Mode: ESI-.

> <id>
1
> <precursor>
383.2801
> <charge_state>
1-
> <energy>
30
383.2797,999 C22H39O5- (precursor)
59.0138,339 C2H3O2-
87.0085,271 C3H3O3-
291.3008,198
//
Ion formula C22H39O5-; adduct and structure open. Confidence 0.95. RT = 1.2 min

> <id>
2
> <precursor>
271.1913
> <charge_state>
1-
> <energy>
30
271.1921,999 C15H27O4- (precursor)
87.0089,692 C3H3O3-
59.0138,573 C2H3O2-
183.1031,551 C10H15O3-
57.0347,406 C3H5O-
97.9166,325
87.0449,316 C4H7O2-
73.0296,293 C3H5O2-
141.0924,277 C8H13O2-
193.9886,271
83.0760,269
//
Ion formula C15H27O4-; adduct and structure open. Confidence 0.97. RT = 1.2 min

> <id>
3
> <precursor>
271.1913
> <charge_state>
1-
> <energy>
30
271.1921,999 C15H27O4- (precursor)
87.0087,924 C3H3O3-
59.0140,789 C2H3O2-
183.1020,773 C10H15O3-
259.2956,583
79.0792,536
//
Ion formula C15H27O4-; adduct and structure open. Confidence 0.96. RT = 1.6 min

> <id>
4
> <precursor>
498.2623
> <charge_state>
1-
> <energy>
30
301.2172,999 C20H29O2-
257.2272,192 C19H29-
214.0495,98 C5H13NO6P-
203.1822,51
61.9883,49
59.0139,47 C2H3O2-
302.2213,39
301.1725,33
140.0124,31
498.2628,29 C25H41NO7P- (precursor)
196.0381,28
257.1962,27
223.1717,26
301.2620,21
422.3860,19
301.1801,18
228.8648,17
392.0659,17
//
Level 3: LPE 20:5 | C25H42NO7P | [M-H]-. RT = 1.8 min

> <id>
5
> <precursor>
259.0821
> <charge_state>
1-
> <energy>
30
87.0089,999 C3H3O3-
59.0139,651 C2H3O2-
259.0841,390 C11H15O7- (precursor)
143.0718,294 C7H11O3-
113.0615,247 C6H9O2-
57.0347,242 C3H5O-
111.0810,202 C7H11O-
174.8785,184
65.0364,175
130.8425,168
//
Ion formula C11H15O7-; adduct and structure open. Confidence 0.99. RT = 1.5 min

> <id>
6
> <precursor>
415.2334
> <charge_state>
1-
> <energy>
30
59.0137,999 C2H3O2-
87.0088,507 C3H3O3-
415.2336,294 C21H35O8- (precursor)
143.0714,246 C7H11O3-
316.7407,163
140.8656,160
129.0572,157
243.2527,154
285.2584,151
91.9554,147
97.0665,139 C6H9O-
//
Ion formula C21H35O8-; adduct and structure open. Confidence 0.98. RT = 1.2 min

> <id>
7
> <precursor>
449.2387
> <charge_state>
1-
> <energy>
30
59.0137,999 C2H3O2-
87.0089,665 C3H3O3-
99.0444,561 C5H7O2-
178.9625,536
346.8654,479
61.9882,474
285.2016,392
//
Ion formula C21H37O10-; adduct and structure open. Another ion of the same compound would help confirm this. Confidence 0.92. RT = 1.7 min

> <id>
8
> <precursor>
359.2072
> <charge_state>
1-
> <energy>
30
59.0136,999 C2H3O2-
97.0670,135
192.8920,112
63.9096,109
138.0206,102
//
Ion formula C18H31O7-; adduct and structure open. Confidence 0.92. RT = 1.7 min

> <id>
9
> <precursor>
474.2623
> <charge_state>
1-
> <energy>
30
277.2176,999 C18H29O2-
59.0139,104 C2H3O2-
61.9884,61
350.3988,58
196.0372,56 C5H11NO5P-
//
Level 3: LPE 18:3 | C23H42NO7P | [M-H]-. RT = 2.0 min

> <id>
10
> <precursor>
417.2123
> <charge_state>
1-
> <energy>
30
59.0138,999 C2H3O2-
87.0089,208 C3H3O3-
143.0719,175 C7H11O3-
99.0453,167 C5H7O2-
245.8797,146
97.0666,133 C6H9O-
103.9695,122
//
Ion formula C20H33O9-; adduct and structure open. Confidence 0.97. RT = 1.2 min

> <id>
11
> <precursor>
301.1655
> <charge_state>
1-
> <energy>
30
59.0140,999 C2H3O2-
284.9959,356
301.1653,248 C15H25O6- (precursor)
87.0092,230 C3H3O3-
//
Ion formula C15H25O6-; adduct and structure open. Confidence 0.92. RT = 1.5 min

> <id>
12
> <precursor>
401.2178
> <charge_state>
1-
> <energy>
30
59.0139,999 C2H3O2-
87.0087,223 C3H3O3-
56.0130,148
76.8772,144
//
Ion formula C20H33O8-; adduct and structure open. Confidence 0.95. RT = 1.7 min

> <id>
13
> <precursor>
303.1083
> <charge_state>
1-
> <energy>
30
59.0138,999 C2H3O2-
87.0088,420 C3H3O3-
243.1249,202
69.9906,198
69.9720,162
//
Ion formula C13H19O8-; adduct and structure open. Confidence 0.90. RT = 1.4 min

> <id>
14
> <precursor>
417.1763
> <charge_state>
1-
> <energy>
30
59.0138,999 C2H3O2-
87.0091,243 C3H3O3-
85.0300,184 C4H5O2-
113.0599,181 C6H9O2-
100.9344,162
150.8675,142
//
Ion formula C19H29O10-; adduct and structure open. Confidence 0.98. RT = 1.6 min

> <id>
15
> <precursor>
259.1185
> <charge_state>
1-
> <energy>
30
259.1194,999 C12H19O6- (precursor)
87.0086,931 C3H3O3-
59.0138,619 C2H3O2-
73.0294,222 C3H5O2-
57.0347,199 C3H5O-
99.0452,170 C5H7O2-
113.0605,156 C6H9O2-
63.9409,138
143.0726,137
50.0221,122
//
Ion formula C12H19O6-; adduct and structure open. Confidence 1.00. RT = 1.2 min

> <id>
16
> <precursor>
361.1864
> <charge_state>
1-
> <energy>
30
59.0138,999 C2H3O2-
57.0348,226 C3H5O-
113.0610,216 C6H9O2-
73.0291,209 C3H5O2-
57.9839,189
294.7960,180
239.2392,169
//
Ion formula C17H29O8-; adduct and structure open. Confidence 1.00. RT = 1.9 min

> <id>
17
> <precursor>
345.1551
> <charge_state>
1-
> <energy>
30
59.0138,999 C2H3O2-
345.1565,474 C16H25O8- (precursor)
87.0088,447 C3H3O3-
113.0606,170 C6H9O2-
73.0296,151 C3H5O2-
57.0347,147 C3H5O-
97.0660,143 C6H9O-
99.0449,141 C5H7O2-
87.0456,136 C4H7O2-
101.0245,122 C4H5O3-
154.9139,112
328.0490,110
72.9796,103
//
Ion formula C16H25O8-; adduct and structure open. Confidence 0.97. RT = 1.2 min

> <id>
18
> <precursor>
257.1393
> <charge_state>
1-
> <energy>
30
257.1389,999 C13H21O5- (precursor)
155.0718,582 C8H11O3-
83.0502,572 C5H7O-
59.0139,518 C2H3O2-
137.0610,432 C8H9O2-
57.0345,400 C3H5O-
87.0088,397 C3H3O3-
88.0695,335
95.9682,292
//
Ion formula C13H21O5-; adduct and structure open. Confidence 0.98. RT = 1.6 min

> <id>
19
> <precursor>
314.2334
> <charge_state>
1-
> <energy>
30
59.0138,999 C2H3O2-
91.0219,70
182.7884,44
126.8935,39
//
Ion formula C17H32NO4-; adduct and structure open. Confidence 0.97. RT = 1.7 min

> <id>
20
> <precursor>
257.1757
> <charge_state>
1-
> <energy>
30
83.0505,999 C5H7O-
87.0087,502 C3H3O3-
257.1774,428 C14H25O4- (precursor)
59.0139,388 C2H3O2-
137.0621,317
155.0711,310 C8H11O3-
57.0347,294 C3H5O-
213.1138,279 C11H17O4-
193.1026,256
79.0454,243
//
Ion formula C14H25O4-; adduct and structure open. Confidence 0.99. RT = 1.6 min

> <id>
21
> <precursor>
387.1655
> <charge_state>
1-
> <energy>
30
59.0138,999 C2H3O2-
141.0169,295
124.8289,144
//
Ion formula C18H27O9-; adduct and structure open. Confidence 0.90. RT = 1.6 min

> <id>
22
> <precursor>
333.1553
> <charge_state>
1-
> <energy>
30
59.0139,999 C2H3O2-
87.0090,644 C3H3O3-
333.1546,571 C15H25O8- (precursor)
57.0346,415 C3H5O-
95.0502,394 C6H7O-
113.0613,299 C6H9O2-
99.0454,299 C5H7O2-
105.0302,285
227.7487,281
//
Ion formula C15H25O8-; adduct and structure open. Confidence 0.98. RT = 1.9 min

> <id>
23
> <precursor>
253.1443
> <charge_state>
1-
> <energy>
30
209.1545,999 C13H21O2-
171.1045,165
105.9236,134
70.0557,128
51.9424,127
213.1521,127
//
C14H21O4-; most likely C14H22O4 as [M-H]-. No structure assigned. Confidence 0.97. RT = 1.2 min.
Chance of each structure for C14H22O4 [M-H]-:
C=C1C(=O)OC(CCCCCCCC)C1C(=O)O 0.29
4-methyl-2-octyl-5-oxo-2H-furan-3-carboxylic acid, CCCCCCCCC1OC(=O)C(C)=C1C(=O)O 0.03
something else 0.68

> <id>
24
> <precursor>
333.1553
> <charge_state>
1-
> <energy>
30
59.0138,999 C2H3O2-
87.0087,323 C3H3O3-
333.1563,263 C15H25O8- (precursor)
113.0609,248 C6H9O2-
57.0346,186 C3H5O-
97.0655,172 C6H9O-
273.1348,102 C13H21O6-
143.0712,91 C7H11O3-
95.0505,90 C6H7O-
99.0456,87 C5H7O2-
77.9427,76
153.8843,72
//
Ion formula C15H25O8-; adduct and structure open. Confidence 0.98. RT = 1.2 min

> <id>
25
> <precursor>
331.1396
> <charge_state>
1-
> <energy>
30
59.0138,999 C2H3O2-
87.0090,279 C3H3O3-
271.1193,201 C13H19O6-
149.8915,65
196.8271,65
127.0788,63
180.1555,61
135.8343,61
//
Ion formula C15H23O8-; adduct and structure open. Confidence 0.99. RT = 1.2 min

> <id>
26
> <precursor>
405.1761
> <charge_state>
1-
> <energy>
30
59.0136,999 C2H3O2-
97.0664,256 C6H9O-
57.0347,234 C3H5O-
80.0049,224
101.0238,204 C4H5O3-
//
Ion formula C18H29O10-; adduct and structure open. Confidence 0.97. RT = 1.2 min

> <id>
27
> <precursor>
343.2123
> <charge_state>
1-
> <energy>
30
59.0139,999 C2H3O2-
73.0294,466 C3H5O2-
143.0706,388 C7H11O3-
293.8939,357
279.0067,325
//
Ion formula C18H31O6-; adduct and structure open. Confidence 0.92. RT = 1.7 min

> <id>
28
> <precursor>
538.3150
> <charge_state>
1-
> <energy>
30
239.2019,999 C15H27O2-
464.2785,742 C22H43NO7P-
61.9884,594
224.0690,229 C7H15NO5P-
175.0858,144
//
Ion formula C25H49NO9P-; adduct and structure open. Likely class: Glycerophospholipids. Confidence 0.94. RT = 1.9 min

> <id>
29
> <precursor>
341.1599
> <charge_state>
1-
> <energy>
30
59.0140,999 C2H3O2-
87.0087,482 C3H3O3-
136.1158,455
//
Ion formula C17H25O7-; adduct and structure open. Confidence 0.90. RT = 1.3 min

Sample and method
Organism: Caenorhabditis elegans
MS platform: Thermo Orbitrap ID-X Tribrid
Study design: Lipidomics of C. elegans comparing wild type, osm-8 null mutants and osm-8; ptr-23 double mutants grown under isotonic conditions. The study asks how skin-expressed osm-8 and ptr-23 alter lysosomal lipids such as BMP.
Genotype: osm-8(dr170) mutant
Medium: NGM plates with OP50, 51 mM NaCl
Material: whole worms (day 1 adults)
Method: negative mode lipidomics, C18
Time: day 1 adult
Project: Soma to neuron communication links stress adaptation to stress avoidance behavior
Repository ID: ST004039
